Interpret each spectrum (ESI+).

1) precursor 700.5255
86.096;54 C5H12N+ / 125.000;79 C2H6O4P+ / 177.164;47 C13H21+ / 184.075;999 / 185.075;66 / 245.224;56 / 264.276;44 / 311.259;78 C19H35O3+ / 313.272;238 C19H37O3+ / 337.274;386 C21H37O3+ / 338.276;106 / 364.264;185 / 388.267;88 / 436.287;57 C21H43NO6P+ / 460.277;75 / 559.512;156 C37H67O3+ / 560.507;86 C36H66NO3+ / 561.502;62 C33H70O4P+ / 563.505;334 C36H67O4+ / 564.509;69 / 697.485;75 / 700.527;688 C39H75NO7P+ (precursor)
ID: Best ion formula, uncertain: C39H75NO7P+. Class: Glycerophospholipids. (p = 0.58). RT = 11.2 min

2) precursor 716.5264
86.096;16 / 125.001;62 C2H6O4P+ / 184.075;999 / 185.079;51 / 575.505;149 C37H67O4+ / 576.504;59 / 577.513;13 / 714.558;14 / 716.518;53 C39H75NO8P+ (precursor)
ID: The ion is C39H75NO8P+. Class: Glycerophospholipids. (p = 1.00). RT = 11.3 min

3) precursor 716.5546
86.097;12 / 125.001;45 C2H6O4P+ / 184.074;999 / 185.078;40 / 186.076;14 / 575.504;147 C37H67O4+ / 576.507;36 / 714.535;12 / 716.558;113 C40H79NO7P+ (precursor)
ID: C40H79NO7P+; most likely C40H78NO7P as [M+H]+. No structure assigned. Class: Glycerophospholipids. (p = 0.94). RT = 11.4 min

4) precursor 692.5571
86.097;12 / 109.100;11 / 111.115;10 / 125.000;45 C2H6O4P+ / 184.075;999 / 185.077;62 / 186.079;16 / 268.267;11 / 300.262;15 / 311.256;19 / 325.278;13 / 365.268;11 / 482.356;10 / 548.510;27 / 549.488;51 C35H65O4+ / 550.494;55 C31H69NO4P+ / 551.507;87 C35H67O4+ / 552.535;44 C35H70NO3+ / 554.510;17 / 689.559;182 / 690.566;106 / 692.556;212 C38H79NO7P+ (precursor)
ID: Lipid: PC O-30:0 (C38H78NO7P, [M+H]+). Sum composition; the individual chains are not resolved. RT = 11.8 min

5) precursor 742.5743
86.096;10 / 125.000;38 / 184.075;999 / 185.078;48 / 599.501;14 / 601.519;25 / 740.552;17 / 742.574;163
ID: Level 3: PC O-34:3 | C42H80NO7P | [M+H]+. Sum composition; the individual chains are not resolved. RT = 11.8 min

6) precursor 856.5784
86.095;84 / 123.116;27 / 125.002;73 C2H6O4P+ / 146.982;162 C2H5NaO4P+ / 158.084;39 / 184.075;726 / 227.175;32 / 249.096;41 / 585.530;44 C39H69O3+ / 599.503;42 / 651.533;48 / 652.539;42 / 673.518;352 / 674.519;188 / 675.500;29 / 797.418;26 / 797.508;365 C45H75NaO8P+ (C3H9N lost) / 798.506;226 C44H74NNaO8P+ (C4H10 lost) / 799.533;37 C45H77NaO8P+ (C3H7N lost) / 853.601;31 / 854.672;30 / 856.583;999 C48H84NNaO8P+ (precursor)
ID: The ion is C48H84NNaO8P+. Class: Glycerophospholipids. (p = 0.97). RT = 11.9 min

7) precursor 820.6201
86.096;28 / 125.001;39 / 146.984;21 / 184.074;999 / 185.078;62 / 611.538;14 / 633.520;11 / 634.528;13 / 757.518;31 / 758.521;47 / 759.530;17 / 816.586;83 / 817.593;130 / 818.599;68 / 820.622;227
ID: Not annotated. RT = 12.0 min

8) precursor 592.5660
109.102;82 C8H13+ / 184.075;99 / 250.252;161 C17H32N+ / 251.254;79 / 254.243;90 / 262.255;999 C18H32N+ / 264.270;511 C18H34N+ / 265.273;195 / 280.258;119 / 282.283;178 C18H36NO+ / 292.301;262 C20H38N+ / 293.305;82 / 310.318;107 / 324.293;104 C20H38NO2+ / 343.171;82 / 347.280;87 / 556.548;189 C38H70NO+ (2 H2O lost) / 574.559;866 C38H72NO2+ (H2O lost) / 575.562;285 / 589.533;277 / 590.493;90 / 590.539;186
ID: Level 3: Cer 38:2;O2 | C38H73NO3 | [M+H]+. Sum composition; the individual chains are not resolved. RT = 12.2 min

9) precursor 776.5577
79.054;23 / 86.098;18 / 125.000;48 C2H6O4P+ / 146.982;37 / 184.075;999 / 185.079;91 / 294.322;25 / 307.300;38 / 385.276;202 / 386.278;67 / 392.295;49 / 508.295;20 / 599.496;33 / 633.541;17 / 635.540;43 C43H71O3+ / 636.543;22 / 723.492;18 / 772.502;17 / 772.588;209 / 773.589;240 / 774.592;56 / 776.560;219 C45H79NO7P+ (precursor)
ID: C45H79NO7P+; most likely C45H78NO7P as [M+H]+. No structure assigned. Class: Glycerophospholipids. (p = 0.91). RT = 12.3 min

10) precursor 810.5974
125.000;41 C2H6O4P+ / 184.074;999 C5H15NO4P+ / 185.078;58 / 749.504;11 / 808.584;52 / 810.598;644 C46H85NO8P+ (precursor)
ID: C46H85NO8P+; most likely C46H84NO8P as [M+H]+. No structure assigned. Class: Glycerophospholipids. (p = 0.97). RT = 12.9 min

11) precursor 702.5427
95.084;46 / 121.099;74 / 124.999;48 C2H6O4P+ / 184.074;999 C5H15NO4P+ / 185.077;79 / 239.237;72 C16H31O+ / 279.278;106 / 311.257;51 C19H35O3+ / 313.276;192 C19H37O3+ / 339.292;724 C21H39O3+ / 340.296;132 / 364.265;299 / 365.260;85 / 390.273;75 / 438.295;61 C21H45NO6P+ / 561.526;204 C37H69O3+ / 562.518;103 / 563.513;143 C33H72O4P+ / 699.547;113 / 700.474;68 / 700.509;56 / 702.539;433 C39H77NO7P+ (precursor)
ID: The ion is C39H77NO7P+. Class: Glycerophospholipids. (p = 0.98). RT = 14.6 min

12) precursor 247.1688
121.132;44 / 124.087;999 C6H10N3+ / 125.092;152 / 148.089;122 C8H10N3+ (C4H9N3 lost) / 149.091;67 / 157.068;144 / 159.981;63 / 189.112;126 C10H13N4+ (C2H6N2 lost) / 247.171;333
ID: The ion is C12H19N6+. (p = 0.92). RT = 14.7 min

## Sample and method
Source: Mus musculus
Instrument: maXis
Preparation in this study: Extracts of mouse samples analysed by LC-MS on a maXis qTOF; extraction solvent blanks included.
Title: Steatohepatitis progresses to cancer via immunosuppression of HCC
